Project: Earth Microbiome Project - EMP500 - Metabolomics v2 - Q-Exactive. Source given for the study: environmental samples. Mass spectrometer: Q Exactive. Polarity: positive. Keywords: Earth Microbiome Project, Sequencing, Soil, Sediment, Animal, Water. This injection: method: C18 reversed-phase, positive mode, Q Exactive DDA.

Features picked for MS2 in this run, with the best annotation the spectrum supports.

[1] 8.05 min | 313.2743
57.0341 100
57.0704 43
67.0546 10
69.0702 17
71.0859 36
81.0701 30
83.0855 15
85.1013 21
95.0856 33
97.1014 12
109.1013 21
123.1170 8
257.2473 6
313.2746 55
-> [M+H-H2O]+ of MG 16:0, C19H38O4. Estimated probability 0.91.
Peaks:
- 57.0341 C3H5O+
- 57.0704 C4H9+
- 67.0546 C5H7+
- 69.0702 C5H9+
- 71.0859 C5H11+
- 81.0701 C6H9+
- 83.0855 C6H11+
- 85.1013 C6H13+
- 95.0856 C7H11+
- 97.1014 C7H13+
- 109.1013 C8H13+
- 123.1170 C9H15+
- 257.2473 C16H33O2+ (C3H4O lost)
- 313.2746 C19H37O3+ precursor

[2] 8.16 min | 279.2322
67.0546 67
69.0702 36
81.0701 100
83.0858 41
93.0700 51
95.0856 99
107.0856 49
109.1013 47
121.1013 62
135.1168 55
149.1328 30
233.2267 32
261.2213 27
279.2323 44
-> The ion is C18H31O2+. Estimated probability 1.00.
Peaks:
- 67.0546 C5H7+
- 69.0702 C5H9+
- 81.0701 C6H9+
- 83.0858 C6H11+
- 93.0700 C7H9+
- 95.0856 C7H11+
- 107.0856 C8H11+
- 109.1013 C8H13+
- 135.1168 C10H15+
- 149.1328 C11H17+
- 233.2267 C17H29+ (CH2O2 lost)
- 261.2213 C18H29O+ (H2O lost)
- 279.2323 C18H31O2+ precursor

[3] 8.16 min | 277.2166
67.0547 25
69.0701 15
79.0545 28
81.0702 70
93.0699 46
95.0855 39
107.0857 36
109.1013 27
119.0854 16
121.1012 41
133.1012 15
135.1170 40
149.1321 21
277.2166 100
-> The ion is C18H29O2+. Estimated probability 1.00.
Peaks:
- 67.0547 C5H7+
- 69.0701 C5H9+
- 79.0545 C6H7+
- 81.0702 C6H9+
- 93.0699 C7H9+
- 95.0855 C7H11+
- 107.0857 C8H11+
- 109.1013 C8H13+
- 119.0854 C9H11+
- 135.1170 C10H15+
- 149.1321 C11H17+
- 277.2166 C18H29O2+ precursor

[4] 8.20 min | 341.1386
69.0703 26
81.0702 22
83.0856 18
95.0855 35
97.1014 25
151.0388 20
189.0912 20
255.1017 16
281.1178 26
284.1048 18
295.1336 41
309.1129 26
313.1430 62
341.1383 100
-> The ion is C20H21O5+. Estimated probability 0.99.
Peaks:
- 69.0703 C5H9+
- 81.0702 C6H9+
- 83.0856 C6H11+
- 95.0855 C7H11+
- 97.1014 C7H13+
- 151.0388 C8H7O3+
- 189.0912 C12H13O2+
- 255.1017 C16H15O3+ (C4H6O2 lost)
- 281.1178 C18H17O3+ (C2H4O2 lost)
- 284.1048 C17H16O4+•
- 295.1336 C19H19O3+ (CH2O2 lost)
- 309.1129 C19H17O4+ (CH4O lost)
- 313.1430 C19H21O4+ (CO lost)
- 341.1383 C20H21O5+ precursor

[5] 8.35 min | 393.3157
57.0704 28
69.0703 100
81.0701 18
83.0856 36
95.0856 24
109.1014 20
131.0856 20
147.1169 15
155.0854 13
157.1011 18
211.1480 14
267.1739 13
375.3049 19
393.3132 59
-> Ion formula probably C28H41O+. Estimated probability 0.54.
Peaks:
- 57.0704 C4H9+
- 69.0703 C5H9+
- 81.0701 C6H9+
- 83.0856 C6H11+
- 95.0856 C7H11+
- 109.1014 C8H13+
- 131.0856 C10H11+
- 147.1169 C11H15+
- 155.0854 C12H11+
- 157.1011 C12H13+
- 211.1480 C16H19+
- 267.1739 C19H23O+
- 375.3049 C28H39+ (H2O lost)
- 393.3132 C28H41O+ precursor

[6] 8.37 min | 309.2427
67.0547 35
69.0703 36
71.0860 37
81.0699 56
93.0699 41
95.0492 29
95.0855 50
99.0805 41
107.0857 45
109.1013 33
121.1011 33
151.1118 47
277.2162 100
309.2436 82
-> The ion is C19H33O3+. Estimated probability 1.00.
Peaks:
- 67.0547 C5H7+
- 69.0703 C5H9+
- 71.0860 C5H11+
- 81.0699 C6H9+
- 93.0699 C7H9+
- 95.0492 C6H7O+
- 95.0855 C7H11+
- 99.0805 C6H11O+
- 107.0857 C8H11+
- 109.1013 C8H13+
- 151.1118 C10H15O+
- 277.2162 C18H29O2+ (CH4O lost)
- 309.2436 C19H33O3+ precursor

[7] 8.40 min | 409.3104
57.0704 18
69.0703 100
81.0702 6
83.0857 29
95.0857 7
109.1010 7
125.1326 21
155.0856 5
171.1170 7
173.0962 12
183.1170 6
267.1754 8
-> The ion is C28H41O2+. Estimated probability 0.97.
Peaks:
- 57.0704 C4H9+
- 69.0703 C5H9+
- 81.0702 C6H9+
- 83.0857 C6H11+
- 95.0857 C7H11+
- 109.1010 C8H13+
- 125.1326 C9H17+
- 155.0856 C12H11+
- 171.1170 C13H15+
- 173.0962 C12H13O+
- 183.1170 C14H15+
- 267.1754 C19H23O+

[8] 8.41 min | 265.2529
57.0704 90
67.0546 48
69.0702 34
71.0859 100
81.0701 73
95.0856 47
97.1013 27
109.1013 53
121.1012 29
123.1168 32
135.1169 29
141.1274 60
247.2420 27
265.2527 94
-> The ion is C18H33O+. Estimated probability 1.00.
Peaks:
- 57.0704 C4H9+
- 67.0546 C5H7+
- 69.0702 C5H9+
- 71.0859 C5H11+
- 81.0701 C6H9+
- 95.0856 C7H11+
- 97.1013 C7H13+
- 109.1013 C8H13+
- 123.1168 C9H15+
- 135.1169 C10H15+
- 141.1274 C9H17O+
- 247.2420 C18H31+ (H2O lost)
- 265.2527 C18H33O+ precursor

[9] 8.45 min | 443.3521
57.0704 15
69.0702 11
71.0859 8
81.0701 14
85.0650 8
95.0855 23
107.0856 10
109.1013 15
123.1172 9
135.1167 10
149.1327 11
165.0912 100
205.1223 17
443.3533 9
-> The ion is C29H47O3+. Estimated probability 1.00.
Candidates, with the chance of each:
- 13'-carboxy-alpha-tocopherol, Cc1c(C)c2c(c(C)c1O)CCC(C)(CCCC(C)CCCC(C)CCCC(C)C(=O)O)O2 as [M+H-H2O]+: 0.09
- CC(C=O)=CCCC(C)CCCC(C)CCCC1(C)CCc2c(C)c(O)c(C)c(C)c2O1 as [M+H]+ (in silico): 0.03
- not listed: 0.88
Peaks:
- 57.0704 C4H9+
- 69.0702 C5H9+
- 71.0859 C5H11+
- 81.0701 C6H9+
- 85.0650 C5H9O+
- 95.0855 C7H11+
- 107.0856 C8H11+
- 109.1013 C8H13+
- 123.1172 C9H15+
- 135.1167 C10H15+
- 149.1327 C11H17+
- 165.0912 C10H13O2+
- 205.1223 C13H17O2+
- 443.3533 C29H47O3+ precursor

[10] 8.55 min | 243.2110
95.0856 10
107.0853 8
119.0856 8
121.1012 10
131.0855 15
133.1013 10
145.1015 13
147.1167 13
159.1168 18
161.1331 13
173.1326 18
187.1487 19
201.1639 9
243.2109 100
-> The ion is C18H27+. Estimated probability 1.00.
Peaks:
- 95.0856 C7H11+
- 107.0853 C8H11+
- 119.0856 C9H11+
- 131.0855 C10H11+
- 145.1015 C11H13+ (C7H14 lost)
- 147.1167 C11H15+ (C7H12 lost)
- 159.1168 C12H15+ (C6H12 lost)
- 161.1331 C12H17+ (C6H10 lost)
- 173.1326 C13H17+ (C5H10 lost)
- 187.1487 C14H19+ (C4H8 lost)
- 201.1639 C15H21+ (C3H6 lost)
- 243.2109 C18H27+ precursor

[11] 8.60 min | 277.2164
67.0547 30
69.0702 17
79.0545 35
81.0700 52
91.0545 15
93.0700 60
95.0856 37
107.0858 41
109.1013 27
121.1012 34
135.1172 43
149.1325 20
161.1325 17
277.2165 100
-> The ion is C18H29O2+. Estimated probability 1.00.
Peaks:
- 67.0547 C5H7+
- 69.0702 C5H9+
- 79.0545 C6H7+
- 81.0700 C6H9+
- 91.0545 C7H7+
- 93.0700 C7H9+
- 95.0856 C7H11+
- 107.0858 C8H11+
- 109.1013 C8H13+
- 135.1172 C10H15+
- 149.1325 C11H17+
- 161.1325 C12H17+
- 277.2165 C18H29O2+ precursor

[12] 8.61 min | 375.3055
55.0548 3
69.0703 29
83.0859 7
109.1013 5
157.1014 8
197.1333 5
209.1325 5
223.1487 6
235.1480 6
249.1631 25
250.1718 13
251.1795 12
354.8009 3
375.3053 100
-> The ion is C28H39+. Estimated probability 1.00.
Peaks:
- 55.0548 C4H7+
- 69.0703 C5H9+
- 83.0859 C6H11+
- 109.1013 C8H13+
- 157.1014 C12H13+
- 197.1333 C15H17+
- 209.1325 C16H17+
- 223.1487 C17H19+
- 235.1480 C18H19+
- 249.1631 C19H21+
- 250.1718 C19H22+•
- 251.1795 C19H23+
- 375.3053 C28H39+ precursor

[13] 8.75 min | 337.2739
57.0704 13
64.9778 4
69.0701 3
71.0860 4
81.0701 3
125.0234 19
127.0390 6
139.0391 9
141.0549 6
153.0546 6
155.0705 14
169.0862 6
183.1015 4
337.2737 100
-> C21H37O3+; most likely C21H36O3 as [M+H]+. No structure assigned. Estimated probability 0.99.
Peaks:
- 57.0704 C4H9+
- 69.0701 C5H9+
- 71.0860 C5H11+
- 81.0701 C6H9+
- 125.0234 C6H5O3+
- 127.0390 C6H7O3+
- 139.0391 C7H7O3+
- 141.0549 C7H9O3+
- 153.0546 C8H9O3+
- 155.0705 C8H11O3+
- 169.0862 C9H13O3+
- 183.1015 C10H15O3+
- 337.2737 C21H37O3+ precursor

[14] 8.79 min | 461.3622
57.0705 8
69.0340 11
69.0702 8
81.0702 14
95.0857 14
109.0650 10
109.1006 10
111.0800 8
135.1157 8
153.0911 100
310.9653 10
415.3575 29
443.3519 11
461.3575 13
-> The ion is C29H49O4+. Estimated probability 0.99.
Peaks:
- 57.0705 C4H9+
- 69.0340 C4H5O+
- 69.0702 C5H9+
- 81.0702 C6H9+
- 95.0857 C7H11+
- 109.0650 C7H9O+
- 109.1006 C8H13+
- 111.0800 C7H11O+
- 153.0911 C9H13O2+
- 415.3575 C28H47O2+ (CH2O2 lost)
- 443.3519 C29H47O3+ (H2O lost)
- 461.3575 C29H49O4+ precursor
